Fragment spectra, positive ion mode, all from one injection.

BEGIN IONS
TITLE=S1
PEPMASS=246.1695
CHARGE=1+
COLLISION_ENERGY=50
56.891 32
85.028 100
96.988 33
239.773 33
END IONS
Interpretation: The ion is C12H24NO4+. Estimated probability 0.97. Observed at 1.1 min.

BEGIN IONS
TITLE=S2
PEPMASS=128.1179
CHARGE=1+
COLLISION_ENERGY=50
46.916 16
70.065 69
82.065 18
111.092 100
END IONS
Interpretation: Peaks explained: 111.092 C6H11N2+, 82.065 C5H8N+, 70.065 C4H8N+. The ion is C6H14N3+. Estimated probability 1.00. Observed at 1.3 min.

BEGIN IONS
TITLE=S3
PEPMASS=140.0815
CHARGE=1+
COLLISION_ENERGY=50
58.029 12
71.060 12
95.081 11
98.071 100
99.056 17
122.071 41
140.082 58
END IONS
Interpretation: Fragment formulas: 122.071 C6H8N3+, 99.056 C4H7N2O+, 98.071 C4H8N3+, 58.029 C2H4NO+. Likely formula C6H9N3O ([M+H]+, ion C6H10N3O+). Likely class: Organonitrogen compounds. Estimated probability 0.98. Observed at 1.3 min.
Ranked candidates for C6H9N3O [M+H]+: N-(1-methylpyrazol-4-yl)acetamide, CC(=O)Nc1cnn(C)c1: 0.07; N-(2-methyl-1H-imidazol-5-yl)acetamide, CC(=O)Nc1cnc(C)[nH]1: 0.06; other: 0.87

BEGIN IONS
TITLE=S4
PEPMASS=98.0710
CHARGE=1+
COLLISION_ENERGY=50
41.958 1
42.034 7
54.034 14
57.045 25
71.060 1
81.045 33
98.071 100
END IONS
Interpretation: Fragment formulas: 81.045 C4H5N2+, 57.045 C2H5N2+. The ion is C4H8N3+. Estimated probability 1.00. Observed at 1.4 min.

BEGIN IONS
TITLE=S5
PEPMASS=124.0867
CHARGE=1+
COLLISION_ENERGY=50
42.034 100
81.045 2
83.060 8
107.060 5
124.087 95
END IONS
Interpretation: Fragment formulas: 107.060 C6H7N2+, 83.060 C4H7N2+, 42.034 C2H4N+. The ion is C6H10N3+. Estimated probability 1.00. Observed at 1.4 min.

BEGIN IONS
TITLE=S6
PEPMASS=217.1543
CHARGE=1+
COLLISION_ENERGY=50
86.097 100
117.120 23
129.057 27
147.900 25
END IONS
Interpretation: The ion is C10H21N2O3+. Likely class: Carboxylic acids and derivatives. Estimated probability 0.95. Observed at 1.7 min.

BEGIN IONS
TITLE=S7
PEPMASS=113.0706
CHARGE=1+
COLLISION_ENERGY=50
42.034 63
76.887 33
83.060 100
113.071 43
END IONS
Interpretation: Assigned ions: 83.060 C4H7N2+, 42.034 C2H4N+. Likely formula C5H8N2O ([M+H]+, ion C5H9N2O+). Estimated probability 0.91. Observed at 1.8 min.

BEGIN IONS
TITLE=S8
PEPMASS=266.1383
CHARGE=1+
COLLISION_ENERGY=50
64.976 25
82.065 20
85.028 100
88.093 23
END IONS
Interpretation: Main product ions: 85.028 C4H5O2+, 82.065 C5H8N+. The ion is C14H20NO4+. Estimated probability 0.91. Observed at 2.0 min.

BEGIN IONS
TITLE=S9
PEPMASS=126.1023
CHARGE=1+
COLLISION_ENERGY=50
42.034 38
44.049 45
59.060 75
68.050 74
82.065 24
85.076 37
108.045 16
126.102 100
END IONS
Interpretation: Main product ions: 85.076 C4H9N2+, 82.065 C5H8N+, 68.050 C4H6N+, 59.060 C2H7N2+, 44.049 C2H6N+, 42.034 C2H4N+. The ion is C6H12N3+. Estimated probability 1.00. Observed at 2.0 min.

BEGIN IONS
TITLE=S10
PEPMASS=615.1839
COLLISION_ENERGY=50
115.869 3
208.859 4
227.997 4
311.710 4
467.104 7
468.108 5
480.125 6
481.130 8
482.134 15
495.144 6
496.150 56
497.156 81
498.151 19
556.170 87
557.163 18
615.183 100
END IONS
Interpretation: No confident match or formula. Observed at 2.1 min.

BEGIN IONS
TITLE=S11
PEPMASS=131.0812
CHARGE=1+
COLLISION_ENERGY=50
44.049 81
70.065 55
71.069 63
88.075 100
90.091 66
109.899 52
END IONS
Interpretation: Main product ions: 88.075 C4H10NO+, 70.065 C4H8N+, 44.049 C2H6N+. The ion is C5H11N2O2+. Estimated probability 0.93. Observed at 2.2 min.

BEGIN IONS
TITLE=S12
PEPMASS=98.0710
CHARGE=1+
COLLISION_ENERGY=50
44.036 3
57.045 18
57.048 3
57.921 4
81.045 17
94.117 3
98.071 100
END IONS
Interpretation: Fragment formulas: 81.045 C4H5N2+, 57.045 C2H5N2+. The ion is C4H8N3+. Estimated probability 1.00. Observed at 2.4 min.

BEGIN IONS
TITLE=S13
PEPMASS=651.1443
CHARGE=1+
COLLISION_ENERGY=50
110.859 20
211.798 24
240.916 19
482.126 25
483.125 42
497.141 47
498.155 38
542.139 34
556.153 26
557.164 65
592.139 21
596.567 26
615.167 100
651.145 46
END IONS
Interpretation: Unassigned. Observed at 2.5 min.

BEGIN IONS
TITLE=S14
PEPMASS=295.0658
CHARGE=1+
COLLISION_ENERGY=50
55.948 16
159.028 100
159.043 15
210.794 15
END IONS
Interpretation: The ion is C10H8N8NaO2+. This ion alone may not settle the call. Estimated probability 0.96. Observed at 2.6 min.

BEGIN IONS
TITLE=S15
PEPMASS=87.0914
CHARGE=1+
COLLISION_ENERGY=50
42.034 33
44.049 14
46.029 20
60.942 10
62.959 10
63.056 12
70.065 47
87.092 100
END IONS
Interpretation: Fragments: 70.065 C4H8N+, 44.049 C2H6N+, 42.034 C2H4N+. Likely formula C4H10N2 ([M+H]+, ion C4H11N2+). Estimated probability 0.95. Observed at 2.7 min.
Ranked candidates for C4H10N2 [M+H]+: N'-ethylethene-1,2-diamine, CCNC=CN: 0.08; Piperazine, C1CNCCN1: 0.08; N'-ethylethanimidamide, CCN=C(C)N: 0.04; other: 0.80

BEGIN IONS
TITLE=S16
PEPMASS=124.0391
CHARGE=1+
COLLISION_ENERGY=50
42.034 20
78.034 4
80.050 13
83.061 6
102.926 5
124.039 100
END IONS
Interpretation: Peaks explained: 80.050 C5H6N+, 78.034 C5H4N+, 42.034 C2H4N+. The ion is C6H6NO2+. Possibly formed in the source. Estimated probability 0.95. Observed at 2.7 min.

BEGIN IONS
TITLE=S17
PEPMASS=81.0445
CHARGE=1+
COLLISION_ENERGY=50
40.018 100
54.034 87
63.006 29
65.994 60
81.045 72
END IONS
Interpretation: The ion is C4H5N2+. Estimated probability 1.00. Observed at 2.9 min.

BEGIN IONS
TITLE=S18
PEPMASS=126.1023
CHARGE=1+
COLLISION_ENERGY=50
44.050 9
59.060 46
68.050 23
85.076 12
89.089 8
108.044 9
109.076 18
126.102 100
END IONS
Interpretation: Fragments: 109.076 C6H9N2+, 85.076 C4H9N2+, 68.050 C4H6N+, 59.060 C2H7N2+, 44.050 C2H6N+. Likely formula C6H11N3 ([M+H]+, ion C6H12N3+). Estimated probability 0.88. Observed at 3.0 min.

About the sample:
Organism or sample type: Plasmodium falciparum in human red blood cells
Instrument: Thermo Orbitrap Exploris 240
Health: infected
Material: red blood cells
Dose: 41 µM
Strain: PfD7-GFP
Time: 8 h
Run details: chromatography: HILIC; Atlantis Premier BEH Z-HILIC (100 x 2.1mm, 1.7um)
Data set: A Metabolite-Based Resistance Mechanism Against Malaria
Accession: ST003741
